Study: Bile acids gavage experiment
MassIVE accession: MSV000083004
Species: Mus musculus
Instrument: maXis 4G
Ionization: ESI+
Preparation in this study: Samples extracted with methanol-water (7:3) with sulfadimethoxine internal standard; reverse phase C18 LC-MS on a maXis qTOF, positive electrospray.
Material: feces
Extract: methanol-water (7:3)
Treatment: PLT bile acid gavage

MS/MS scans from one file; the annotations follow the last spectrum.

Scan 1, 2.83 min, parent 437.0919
300.0386 12
283.0314 3
282.0274 22
264.0150 4
256.0511 7
248.0488 3
247.0094 4
246.0075 3
238.0383 6
231.0397 4
230.0423 100 C10H9NNaO4+
209.0697 3
208.0608 20 C10H10NO4+
175.0984 2
164.0729 5
163.0561 7
162.0562 58 C9H8NO2+
144.0789 3
144.0457 6 C9H6NO+
136.0795 5
120.0850 4
116.0740 2
Scan 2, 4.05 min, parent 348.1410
343.0866 22
325.0713 12
295.0957 33 C18H15O4+ (2 H2O + NH3 lost)
277.0857 22 C18H13O3+ (H9NO3 lost)
271.0974 14 C16H15O4+ (C2H7NO2 lost)
268.1061 19
267.1002 100 C17H15O3+ (CH7NO3 lost)
267.0515 18
254.0444 9
253.0866 28 C16H13O3+ (C2H9NO3 lost)
249.0891 59
249.0434 16
239.1057 12 C16H15O2+
225.0910 83 C15H13O2+
221.0929 49
211.0728 12
210.0643 15
207.0814 39 C15H11O+
197.0982 10
179.0889 25
173.0622 13
107.0536 16
Scan 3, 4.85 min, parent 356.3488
356.3507 100 precursor
337.2469 1
283.1284 1
203.2185 3
202.2166 25 C12H28NO+
201.2061 5
200.2022 30 C12H26NO+
198.1849 3 C12H24NO+
185.1317 1
184.2066 7 C12H26N+
181.1068 1
171.1178 1
159.1127 1
157.1024 1
133.1032 1
131.0910 2
109.1045 1
105.0749 1
97.1036 1
95.0895 2
83.0923 2
Scan 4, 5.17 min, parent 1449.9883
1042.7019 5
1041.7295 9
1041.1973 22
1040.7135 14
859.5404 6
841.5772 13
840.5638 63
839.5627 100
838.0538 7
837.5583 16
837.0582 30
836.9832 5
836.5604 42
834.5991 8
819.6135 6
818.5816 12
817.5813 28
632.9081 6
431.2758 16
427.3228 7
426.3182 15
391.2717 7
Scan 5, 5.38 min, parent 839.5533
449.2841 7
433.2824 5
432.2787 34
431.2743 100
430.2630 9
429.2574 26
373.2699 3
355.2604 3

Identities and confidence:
1 (437.0919): Ion formula C20H18N2NaO8+; adduct and structure open.
2 (348.1410): Likely formula C18H18O6 ([M+NH4]+, ion C18H22NO6+).
3 (356.3488): Ion formula C22H46NO2+; adduct and structure open.
4 (1449.9883): Not annotated.
5 (839.5533): Ion formula C48H80NaO10+; adduct and structure open. Class: Steroids and steroid derivatives.
